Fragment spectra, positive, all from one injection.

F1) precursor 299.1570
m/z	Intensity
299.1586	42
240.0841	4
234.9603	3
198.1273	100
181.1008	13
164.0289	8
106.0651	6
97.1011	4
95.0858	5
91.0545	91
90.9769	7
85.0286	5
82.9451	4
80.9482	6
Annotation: The ion is C18H23N2S+. Estimated probability 0.98. tR 75 s. CE 25.
Peak formulas, by exact mass: 299.1586 = precursor; 198.1273 = C14H16N+; 181.1008 = C14H13+; 106.0651 = C7H8N+; 95.0858 = C7H11+; 91.0545 = C7H7+

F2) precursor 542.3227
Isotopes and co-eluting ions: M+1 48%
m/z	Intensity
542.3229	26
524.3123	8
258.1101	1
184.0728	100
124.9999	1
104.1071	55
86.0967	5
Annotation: Fragments are those of a lysophosphatidylcholine. Mass fits LPC 20:5, C28H48NO7P, as [M+H]+. tR 76 s. CE 25.
Peak formulas, by exact mass: 542.3229 = precursor; 524.3123 = C28H47NO6P+ loss of H2O; 184.0728 = C5H15NO4P+; 104.1071 = C5H14NO+; 86.0967 = C5H12N+

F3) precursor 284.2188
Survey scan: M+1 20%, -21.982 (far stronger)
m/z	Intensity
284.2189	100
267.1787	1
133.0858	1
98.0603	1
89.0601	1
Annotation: C14H31NNaO3+; most likely C14H31NO3 as [M+Na]+. No structure assigned. This ion alone may not settle the call. Estimated probability 0.92. tR 54 s. CE 25.
Peak formulas, by exact mass: 284.2189 = precursor; 98.0603 = C5H8NO+

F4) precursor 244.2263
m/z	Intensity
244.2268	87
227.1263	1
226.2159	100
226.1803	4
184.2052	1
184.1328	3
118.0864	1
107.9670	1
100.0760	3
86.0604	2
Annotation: C14H30NO2+; most likely C14H29NO2 as [M+H]+. No structure assigned. Estimated probability 0.93. tR 62 s. CE 25.
Peak formulas, by exact mass: 244.2268 = precursor; 226.2159 = C14H28NO+ loss of H2O

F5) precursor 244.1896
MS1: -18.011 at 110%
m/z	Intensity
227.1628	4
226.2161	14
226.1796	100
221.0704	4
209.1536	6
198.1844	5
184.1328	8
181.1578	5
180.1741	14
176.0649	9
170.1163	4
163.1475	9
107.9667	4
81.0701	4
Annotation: C13H26NO3+; most likely C13H25NO3 as [M+H]+. No structure assigned. Estimated probability 0.93. tR 60 s. CE 25.
Peak formulas, by exact mass: 226.1796 = C13H24NO2+ loss of H2O; 209.1536 = C13H21O2+ loss of H2O + NH3; 198.1844 = C12H24NO+ loss of CH2O2; 184.1328 = C10H18NO2+ loss of C3H8O; 181.1578 = C12H21O+ loss of CH5NO2; 180.1741 = C12H22N+ loss of CH2O2 + H2O; 163.1475 = C12H19+ loss of CH7NO3
Chance of each structure for C13H25NO3 [M+H]+: 0.21 13-amino-13-oxotridecanoic acid, NC(=O)CCCCCCCCCCCC(=O)O (in silico); 0.79 other

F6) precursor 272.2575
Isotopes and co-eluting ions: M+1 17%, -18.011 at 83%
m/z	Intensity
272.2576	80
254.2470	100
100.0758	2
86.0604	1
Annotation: C16H34NO2+; most likely C16H33NO2 as [M+H]+. No structure assigned. Estimated probability 0.98. tR 74 s. CE 25.
Peak formulas, by exact mass: 272.2576 = precursor; 254.2470 = C16H32NO+ loss of H2O

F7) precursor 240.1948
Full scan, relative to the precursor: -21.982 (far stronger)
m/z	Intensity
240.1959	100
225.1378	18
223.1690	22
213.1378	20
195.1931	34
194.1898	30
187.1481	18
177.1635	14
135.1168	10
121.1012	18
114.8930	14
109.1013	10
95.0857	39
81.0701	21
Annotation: The ion is C14H26NO2+. Estimated probability 0.92. tR 60 s. CE 25.
Peak formulas, by exact mass: 240.1959 = precursor; 223.1690 = C14H23O2+ loss of NH3; 194.1898 = C13H24N+ loss of CH2O2; 187.1481 = C14H19+ loss of 2 H2O + NH3; 177.1635 = C13H21+ loss of CH5NO2; 135.1168 = C10H15+; 121.1012 = C9H13+; 109.1013 = C8H13+; 95.0857 = C7H11+; 81.0701 = C6H9+
Chance of each structure for C14H22O2 [M+NH4]+: 0.10 5,5,9-trimethyl-11-oxatricyclo[7.2.1.01,6]dodecan-10-one, CC12CCC3C(C)(C)CCCC3(C1)OC2=O; 0.90 other

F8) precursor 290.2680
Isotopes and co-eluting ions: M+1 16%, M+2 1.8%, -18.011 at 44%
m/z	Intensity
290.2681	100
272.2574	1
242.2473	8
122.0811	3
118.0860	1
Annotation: The ion is C16H36NO3+. Estimated probability 0.99. tR 73 s. CE 25.
Peak formulas, by exact mass: 290.2681 = precursor; 242.2473 = C15H32NO+ loss of CH4O2; 122.0811 = C4H12NO3+; 118.0860 = C5H12NO2+

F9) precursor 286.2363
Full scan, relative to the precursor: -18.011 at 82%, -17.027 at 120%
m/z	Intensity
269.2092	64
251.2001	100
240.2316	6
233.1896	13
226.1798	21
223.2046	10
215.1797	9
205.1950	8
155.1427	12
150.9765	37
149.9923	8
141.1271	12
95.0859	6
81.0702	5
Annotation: The ion is C16H32NO3+. Estimated probability 1.00. tR 61 s. CE 25.
Peak formulas, by exact mass: 251.2001 = C16H27O2+ loss of H2O + NH3; 240.2316 = C15H30NO+ loss of CH2O2; 233.1896 = C16H25O+ loss of 2 H2O + NH3; 226.1798 = C13H24NO2+ loss of C3H8O; 215.1797 = C16H23+ loss of H9NO3; 205.1950 = C15H25+ loss of CH7NO3; 155.1427 = C10H19O+; 141.1271 = C9H17O+; 95.0859 = C7H11+; 81.0702 = C6H9+

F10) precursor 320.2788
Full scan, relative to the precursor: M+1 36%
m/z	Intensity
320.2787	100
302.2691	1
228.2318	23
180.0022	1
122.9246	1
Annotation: The ion is C17H38NO4+. Estimated probability 0.91. tR 56 s. CE 25.
Peak formulas, by exact mass: 320.2787 = precursor; 302.2691 = C17H36NO3+ loss of H2O; 228.2318 = C14H30NO+ loss of C3H8O3
Chance of each structure for C17H37NO4 [M+H]+: 0.12 3-[2,3-dihydroxypropyl(undecyl)amino]propane-1,2-diol, CCCCCCCCCCCN(CC(O)CO)CC(O)CO; 0.04 5-(dodecylamino)pentane-1,2,3,4-tetrol, CCCCCCCCCCCCNCC(O)C(O)C(O)CO; 0.84 other

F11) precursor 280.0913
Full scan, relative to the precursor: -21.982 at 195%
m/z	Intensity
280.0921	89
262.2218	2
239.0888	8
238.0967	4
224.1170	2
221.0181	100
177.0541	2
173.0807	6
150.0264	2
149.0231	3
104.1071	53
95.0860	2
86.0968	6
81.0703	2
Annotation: Glycero-3-phosphocholine, C[N+](C)(C)CCOP(=O)([O-])OCC(O)CO; C8H20NO6P, [M+Na]+. No standard was run. Estimated probability 0.95. tR 56 s. CE 25.
Peak formulas, by exact mass: 280.0921 = precursor; 221.0181 = C5H11NaO6P+ from *CCOP(=O)([O-])OCC(O)CO; 104.1071 = C5H14NO+ choline; 86.0968 = C5H12N+
Chance of each structure for C8H20NO6P [M+Na]+: 0.95 Glycero-3-phosphocholine, C[N+](C)(C)CCOP(=O)([O-])OCC(O)CO; 0.05 other

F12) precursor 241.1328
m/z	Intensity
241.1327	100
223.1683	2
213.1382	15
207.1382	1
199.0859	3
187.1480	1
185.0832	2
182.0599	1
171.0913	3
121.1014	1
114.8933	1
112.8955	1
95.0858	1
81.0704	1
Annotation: The ion is C15H17N2O+. Estimated probability 0.91. tR 58 s. CE 25.
Peak formulas, by exact mass: 241.1327 = precursor; 213.1382 = C14H17N2+ loss of CO; 199.0859 = C12H11N2O+ loss of C3H6; 185.0832 = C12H11NO+•; 182.0599 = C12H8NO+ loss of C3H9N; 171.0913 = C11H11N2+ loss of C4H6O; 121.1014 = C9H13+; 95.0858 = C7H11+

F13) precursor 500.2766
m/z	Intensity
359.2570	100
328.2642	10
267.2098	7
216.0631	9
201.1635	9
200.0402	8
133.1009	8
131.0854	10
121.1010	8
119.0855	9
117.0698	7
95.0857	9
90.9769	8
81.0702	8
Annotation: [M+H]+ of LPE 20:5, C25H42NO7P (rule-based lipid annotation). tR 80 s. CE 25.
Peak formulas, by exact mass: 359.2570 = C23H35O3+; 328.2642 = C22H34NO+; 267.2098 = C20H27+; 216.0631 = C5H15NO6P+; 201.1635 = C15H21+; 133.1009 = C10H13+; 131.0854 = C10H11+; 121.1010 = C9H13+; 119.0855 = C9H11+; 117.0698 = C9H9+; 95.0857 = C7H11+; 81.0702 = C6H9+

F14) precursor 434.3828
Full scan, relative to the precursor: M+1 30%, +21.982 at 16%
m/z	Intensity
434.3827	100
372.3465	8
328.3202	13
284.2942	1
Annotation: C24H52NO5+; most likely C24H51NO5 as [M+H]+. No structure assigned. Estimated probability 0.96. tR 76 s. CE 25.
Peak formulas, by exact mass: 434.3827 = precursor; 372.3465 = C22H46NO3+ loss of C2H6O2; 328.3202 = C20H42NO2+; 284.2942 = C18H38NO+
Chance of each structure for C24H51NO5 [M+H]+: 0.21 CCCCCCCCCCCCCCN(CCOCCO)CCOCCOCCO (in silico); 0.79 other

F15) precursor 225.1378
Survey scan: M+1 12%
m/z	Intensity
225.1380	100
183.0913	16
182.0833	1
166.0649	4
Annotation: C15H17N2+; most likely C15H16N2 as [M+H]+. No structure assigned. Estimated probability 0.99. tR 62 s. CE 25.
Peak formulas, by exact mass: 225.1380 = precursor; 183.0913 = C12H11N2+ loss of C3H6; 166.0649 = C12H8N+ loss of C3H9N

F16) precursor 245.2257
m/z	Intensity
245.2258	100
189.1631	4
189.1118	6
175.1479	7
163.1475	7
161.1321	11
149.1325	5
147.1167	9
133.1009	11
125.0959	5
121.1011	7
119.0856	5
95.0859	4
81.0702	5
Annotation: The ion is C18H29+. Estimated probability 1.00. tR 79 s. CE 25.
Peak formulas, by exact mass: 245.2258 = precursor; 189.1631 = C14H21+ loss of C4H8; 175.1479 = C13H19+ loss of C5H10; 163.1475 = C12H19+ loss of C6H10; 161.1321 = C12H17+ loss of C6H12; 149.1325 = C11H17+ loss of C7H12; 147.1167 = C11H15+ loss of C7H14; 133.1009 = C10H13+; 121.1011 = C9H13+; 119.0856 = C9H11+; 95.0859 = C7H11+; 81.0702 = C6H9+

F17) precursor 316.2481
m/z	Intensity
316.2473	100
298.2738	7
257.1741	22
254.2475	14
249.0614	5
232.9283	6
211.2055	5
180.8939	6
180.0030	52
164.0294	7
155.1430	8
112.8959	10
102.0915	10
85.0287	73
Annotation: The ion is C17H34NO4+. Estimated probability 1.00. tR 61 s. CE 25.
Peak formulas, by exact mass: 316.2473 = precursor; 257.1741 = C14H25O4+ loss of C3H9N; 254.2475 = C16H32NO+ loss of CH2O3; 211.2055 = C14H27O+; 155.1430 = C10H19O+; 102.0915 = C5H12NO+; 85.0287 = C4H5O2+

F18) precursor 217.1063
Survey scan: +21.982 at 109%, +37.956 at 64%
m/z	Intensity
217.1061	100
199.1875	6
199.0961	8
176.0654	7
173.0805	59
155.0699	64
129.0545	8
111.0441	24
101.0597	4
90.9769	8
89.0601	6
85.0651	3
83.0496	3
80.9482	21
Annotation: The ion is C10H17O5+. Estimated probability 0.95. tR 57 s. CE 25.
Peak formulas, by exact mass: 217.1061 = precursor; 199.0961 = C10H15O4+ loss of H2O; 173.0805 = C8H13O4+ loss of C2H4O; 155.0699 = C8H11O3+ loss of C2H6O2; 129.0545 = C6H9O3+ loss of C4H8O2; 111.0441 = C6H7O2+; 101.0597 = C5H9O2+; 89.0601 = C4H9O2+; 85.0651 = C5H9O+; 83.0496 = C5H7O+

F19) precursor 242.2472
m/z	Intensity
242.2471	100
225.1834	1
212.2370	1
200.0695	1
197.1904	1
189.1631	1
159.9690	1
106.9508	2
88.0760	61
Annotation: The ion is C15H32NO+. May be an in-source fragment. Estimated probability 1.00. tR 71 s. CE 25.
Peak formulas, by exact mass: 242.2471 = precursor; 88.0760 = C4H10NO+

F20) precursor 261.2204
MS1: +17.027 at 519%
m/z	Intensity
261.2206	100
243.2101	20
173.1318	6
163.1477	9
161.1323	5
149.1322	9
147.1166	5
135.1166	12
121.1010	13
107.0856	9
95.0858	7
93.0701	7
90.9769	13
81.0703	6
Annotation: The ion is C18H29O+. May be an in-source fragment. Estimated probability 1.00. tR 73 s. CE 25.
Peak formulas, by exact mass: 261.2206 = precursor; 243.2101 = C18H27+ loss of H2O; 173.1318 = C13H17+ loss of C5H12O; 163.1477 = C12H19+ loss of C6H10O; 161.1323 = C12H17+; 149.1322 = C11H17+; 147.1166 = C11H15+; 135.1166 = C10H15+; 121.1010 = C9H13+; 107.0856 = C8H11+; 95.0858 = C7H11+; 93.0701 = C7H9+; 81.0703 = C6H9+

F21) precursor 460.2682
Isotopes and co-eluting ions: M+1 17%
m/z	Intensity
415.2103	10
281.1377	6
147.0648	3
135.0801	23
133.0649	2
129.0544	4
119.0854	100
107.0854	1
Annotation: Precursor ion composition C26H38NO6+; no structure assigned. tR 62 s. CE 25.
Peak formulas, by exact mass: 415.2103 = C24H31O6+ loss of C2H7N; 281.1377 = C15H21O5+; 135.0801 = C9H11O+; 119.0854 = C9H11+

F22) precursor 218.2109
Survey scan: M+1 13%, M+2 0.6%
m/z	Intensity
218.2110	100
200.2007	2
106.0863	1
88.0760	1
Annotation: The ion is C12H28NO2+. Estimated probability 1.00. tR 55 s. CE 25.
Peak formulas, by exact mass: 218.2110 = precursor; 200.2007 = C12H26NO+ loss of H2O

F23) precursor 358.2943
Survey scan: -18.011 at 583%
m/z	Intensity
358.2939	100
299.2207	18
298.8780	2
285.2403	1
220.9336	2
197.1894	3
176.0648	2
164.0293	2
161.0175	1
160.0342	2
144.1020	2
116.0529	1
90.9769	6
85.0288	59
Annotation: [M+H]+ of CAR 13:0, C20H39NO4 (rule-based lipid annotation). The spectrum gives chain length, not branching or attachment site. tR 73 s. CE 25.
Peak formulas, by exact mass: 358.2939 = precursor; 197.1894 = C13H25O+; 85.0288 = C4H5O2+

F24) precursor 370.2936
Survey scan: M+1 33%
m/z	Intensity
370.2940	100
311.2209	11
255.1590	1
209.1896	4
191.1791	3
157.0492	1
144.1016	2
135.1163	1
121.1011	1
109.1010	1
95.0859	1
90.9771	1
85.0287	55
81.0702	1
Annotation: acylcarnitine; CAR 14:1; C21H39NO4; [M+H]+. tR 72 s. CE 25.
Peak formulas, by exact mass: 370.2940 = precursor; 311.2209 = C18H31O4+ loss of C3H9N; 209.1896 = C14H25O+; 191.1791 = C14H23+; 85.0287 = C4H5O2+

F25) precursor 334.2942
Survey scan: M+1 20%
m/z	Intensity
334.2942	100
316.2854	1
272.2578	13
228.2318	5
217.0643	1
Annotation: C18H40NO4+; most likely C18H39NO4 as [M+H]+. No structure assigned. Estimated probability 0.94. tR 56 s. CE 25.
Peak formulas, by exact mass: 334.2942 = precursor; 316.2854 = C18H38NO3+ loss of H2O; 272.2578 = C16H34NO2+ loss of C2H6O2; 228.2318 = C14H30NO+
Chance of each structure for C18H39NO4 [M+H]+: 0.45 2-[2-[decyl-[2-(2-hydroxyethoxy)ethyl]amino]ethoxy]ethanol, CCCCCCCCCCN(CCOCCO)CCOCCO; 0.05 OCCCCCCCCCCCCN(CCO)CCOCCO (in silico); 0.50 other

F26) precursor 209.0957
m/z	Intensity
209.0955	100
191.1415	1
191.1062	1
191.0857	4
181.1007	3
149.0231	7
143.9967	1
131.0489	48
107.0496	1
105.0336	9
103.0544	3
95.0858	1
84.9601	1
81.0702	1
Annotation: Chalcone, O=C(C=Cc1ccccc1)c1ccccc1; C15H12O, [M+H]+. No standard was run. Likely class: Linear 1,3-diarylpropanoids. Estimated probability 0.98. tR 71 s. CE 25.
Peak formulas, by exact mass: 209.0955 = precursor; 191.0857 = C15H11+ loss of H2O; 181.1007 = C14H13+ loss of CO; 131.0489 = C9H7O+ loss of C6H6; 105.0336 = C7H5O+ benzoyl; 103.0544 = C8H7+ from *C=Cc1ccccc1
Chance of each structure for C15H12O [M+H]+: 0.98 Chalcone, O=C(C=Cc1ccccc1)c1ccccc1; 0.02 other

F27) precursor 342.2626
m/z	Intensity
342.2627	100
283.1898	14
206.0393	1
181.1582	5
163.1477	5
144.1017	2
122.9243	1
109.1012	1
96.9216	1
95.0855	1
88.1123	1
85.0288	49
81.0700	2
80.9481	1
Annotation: [M+H]+ of CAR 12:1, C19H35NO4 (rule-based lipid annotation). tR 61 s. CE 25.
Peak formulas, by exact mass: 342.2627 = precursor; 283.1898 = C16H27O4+ loss of C3H9N; 181.1582 = C12H21O+; 163.1477 = C12H19+; 144.1017 = C7H14NO2+; 85.0288 = C4H5O2+

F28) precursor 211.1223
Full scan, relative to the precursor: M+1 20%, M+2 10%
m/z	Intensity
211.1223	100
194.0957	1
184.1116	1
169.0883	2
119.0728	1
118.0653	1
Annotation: The ion is C14H15N2+. Estimated probability 0.99. tR 62 s. CE 25.
Peak formulas, by exact mass: 211.1223 = precursor; 194.0957 = C14H12N+ loss of NH3; 184.1116 = C13H14N+ loss of HCN; 169.0883 = C12H11N+•; 119.0728 = C8H9N+•; 118.0653 = C8H8N+ loss of C6H7N

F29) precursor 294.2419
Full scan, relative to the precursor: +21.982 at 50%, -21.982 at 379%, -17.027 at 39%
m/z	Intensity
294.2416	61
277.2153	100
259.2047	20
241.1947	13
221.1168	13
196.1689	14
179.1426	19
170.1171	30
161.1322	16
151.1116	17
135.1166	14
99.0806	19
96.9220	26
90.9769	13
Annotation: The ion is C18H32NO2+. Estimated probability 1.00. tR 73 s. CE 25.
Peak formulas, by exact mass: 294.2416 = precursor; 277.2153 = C18H29O2+ loss of NH3; 241.1947 = C18H25+ loss of 2 H2O + NH3; 196.1689 = C12H22NO+ loss of C6H10O; 179.1426 = C12H19O+; 170.1171 = C9H16NO2+; 161.1322 = C12H17+; 151.1116 = C10H15O+; 135.1166 = C10H15+; 99.0806 = C6H11O+

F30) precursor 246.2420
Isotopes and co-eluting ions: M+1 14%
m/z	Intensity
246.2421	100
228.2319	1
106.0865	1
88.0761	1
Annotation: The ion is C14H32NO2+. Estimated probability 1.00. tR 57 s. CE 25.
Peak formulas, by exact mass: 246.2421 = precursor; 228.2319 = C14H30NO+ loss of H2O

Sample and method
Sample origin: Homo sapiens
Instrument: ABI Sciex 6600 TripleTOF
Strain: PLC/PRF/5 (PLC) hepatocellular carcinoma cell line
Material: Cultured cells
Genotype: wild type
Sample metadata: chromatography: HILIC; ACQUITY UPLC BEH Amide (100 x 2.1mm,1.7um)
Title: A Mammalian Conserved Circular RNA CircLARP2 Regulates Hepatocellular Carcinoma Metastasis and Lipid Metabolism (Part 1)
